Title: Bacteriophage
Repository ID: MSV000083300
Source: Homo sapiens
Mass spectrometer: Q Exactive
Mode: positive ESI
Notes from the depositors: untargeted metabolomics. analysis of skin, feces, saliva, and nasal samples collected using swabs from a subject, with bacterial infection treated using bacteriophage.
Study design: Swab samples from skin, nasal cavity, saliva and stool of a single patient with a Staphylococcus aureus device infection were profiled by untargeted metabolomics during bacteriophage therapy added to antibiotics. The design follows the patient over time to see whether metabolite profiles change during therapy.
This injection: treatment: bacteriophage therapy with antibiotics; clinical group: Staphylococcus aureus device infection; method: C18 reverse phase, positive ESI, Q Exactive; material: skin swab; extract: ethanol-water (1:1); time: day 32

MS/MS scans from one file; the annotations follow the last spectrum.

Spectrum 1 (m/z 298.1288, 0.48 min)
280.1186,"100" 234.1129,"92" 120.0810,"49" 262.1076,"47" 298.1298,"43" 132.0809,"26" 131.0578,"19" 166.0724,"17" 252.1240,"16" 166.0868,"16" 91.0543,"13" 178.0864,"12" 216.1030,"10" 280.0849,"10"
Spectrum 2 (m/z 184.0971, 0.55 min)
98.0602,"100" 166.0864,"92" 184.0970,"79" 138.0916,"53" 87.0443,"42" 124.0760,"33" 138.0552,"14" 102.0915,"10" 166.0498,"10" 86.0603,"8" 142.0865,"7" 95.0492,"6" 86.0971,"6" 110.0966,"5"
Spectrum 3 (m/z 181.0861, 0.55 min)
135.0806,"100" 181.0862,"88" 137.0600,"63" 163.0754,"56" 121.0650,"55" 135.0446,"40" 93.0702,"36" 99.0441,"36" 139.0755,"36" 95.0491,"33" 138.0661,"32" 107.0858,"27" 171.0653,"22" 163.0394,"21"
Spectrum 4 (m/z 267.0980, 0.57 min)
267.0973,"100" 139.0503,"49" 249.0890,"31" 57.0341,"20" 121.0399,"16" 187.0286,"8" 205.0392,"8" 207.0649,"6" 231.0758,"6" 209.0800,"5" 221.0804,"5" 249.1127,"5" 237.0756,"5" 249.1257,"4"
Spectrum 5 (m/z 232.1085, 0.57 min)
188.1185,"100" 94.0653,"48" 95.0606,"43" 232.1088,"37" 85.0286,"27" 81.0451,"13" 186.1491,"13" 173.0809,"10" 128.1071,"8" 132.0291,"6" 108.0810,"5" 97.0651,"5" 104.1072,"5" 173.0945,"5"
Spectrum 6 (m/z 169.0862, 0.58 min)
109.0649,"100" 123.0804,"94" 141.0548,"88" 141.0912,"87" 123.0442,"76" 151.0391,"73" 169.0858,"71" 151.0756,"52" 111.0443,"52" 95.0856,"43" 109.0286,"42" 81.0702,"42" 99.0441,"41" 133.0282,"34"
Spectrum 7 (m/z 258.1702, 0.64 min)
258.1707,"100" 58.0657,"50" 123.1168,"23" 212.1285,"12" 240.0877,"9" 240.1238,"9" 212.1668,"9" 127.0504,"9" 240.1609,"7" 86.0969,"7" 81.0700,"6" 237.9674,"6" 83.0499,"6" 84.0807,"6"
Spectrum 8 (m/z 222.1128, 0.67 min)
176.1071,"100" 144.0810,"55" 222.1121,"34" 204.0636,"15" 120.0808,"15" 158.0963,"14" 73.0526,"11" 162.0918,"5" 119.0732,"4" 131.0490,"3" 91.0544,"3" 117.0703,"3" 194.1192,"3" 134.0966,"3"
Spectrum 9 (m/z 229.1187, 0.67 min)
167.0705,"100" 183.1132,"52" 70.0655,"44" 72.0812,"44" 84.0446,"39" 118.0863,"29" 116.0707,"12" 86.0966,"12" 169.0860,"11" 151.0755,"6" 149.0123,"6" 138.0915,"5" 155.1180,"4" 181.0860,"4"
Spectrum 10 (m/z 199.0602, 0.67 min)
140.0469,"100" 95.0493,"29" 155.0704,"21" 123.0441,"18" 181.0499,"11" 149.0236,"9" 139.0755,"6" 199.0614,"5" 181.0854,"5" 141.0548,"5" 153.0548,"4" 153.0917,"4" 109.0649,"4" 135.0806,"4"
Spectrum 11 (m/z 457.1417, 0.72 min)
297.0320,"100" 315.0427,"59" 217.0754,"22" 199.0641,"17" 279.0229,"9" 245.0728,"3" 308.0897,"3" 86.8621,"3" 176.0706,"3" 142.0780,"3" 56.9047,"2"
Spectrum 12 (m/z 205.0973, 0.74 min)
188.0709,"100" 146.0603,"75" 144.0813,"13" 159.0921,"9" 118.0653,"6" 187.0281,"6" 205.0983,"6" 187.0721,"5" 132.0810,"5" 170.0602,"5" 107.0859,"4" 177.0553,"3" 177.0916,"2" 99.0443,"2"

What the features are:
1 (298.1288): Fragments: 280.1186 C14H18NO5+, 262.1076 C14H16NO4+, 252.1240 C13H18NO4+, 234.1129 C13H16NO3+, 132.0809 C9H10N+, 120.0810 C8H10N+. C14H20NO6+; most likely C14H19NO6 as [M+H]+. No structure assigned.
Structure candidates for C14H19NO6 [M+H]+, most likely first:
O=C(O)C(Cc1ccccc1)NCC1(O)OCC(O)C1O 24%
O=C(O)C(Cc1ccccc1)NCC(=O)C(O)C(O)CO 19%
none of these 57%
2 (184.0971): Composition C9H14NO3+; not identified further.
3 (181.0861): Composition C10H13O3+; not identified further.
4 (267.0980): Composition C12H15N2O5+; not identified further.
5 (232.1085): Composition C12H14N3O2+; not identified further.
6 (169.0862): Composition C9H13O3+; not identified further.
7 (258.1702): C13H24NO4+; most likely C13H23NO4 as [M+H]+. No structure assigned.
8 (222.1128): Composition C12H16NO3+; not identified further.
Structure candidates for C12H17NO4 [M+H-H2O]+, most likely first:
CC(NC(Cc1ccccc1)C(=O)O)C(O)O 18%
none of these 82%
9 (229.1187): C10H17N2O4+; most likely C10H16N2O4 as [M+H]+. No structure assigned.
Structure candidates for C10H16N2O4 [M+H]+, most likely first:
Pyroglutamylvaline, CC(C)C(NC(=O)C1CCC(=O)N1)C(=O)O 30%
3-(3,6-dioxo-5-propan-2-ylpiperazin-2-yl)propanoic acid, CC(C)C1NC(=O)C(CCC(=O)O)NC1=O 5%
none of these 65%
10 (199.0602): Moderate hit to Syringic acid, COc1cc(C(=O)O)cc(OC)c1O; C9H10O5 as [M+H]+. The formula is firmer than the structure.
11 (457.1417): Not annotated.
12 (205.0973): Neutral formula C11H12N2O2 ([M+H]+); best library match Tryptophan, SMILES NC(Cc1c[nH]c2ccccc12)C(=O)O. Alternative with the same formula: O=C(O)CNCc1c[nH]c2ccccc12.
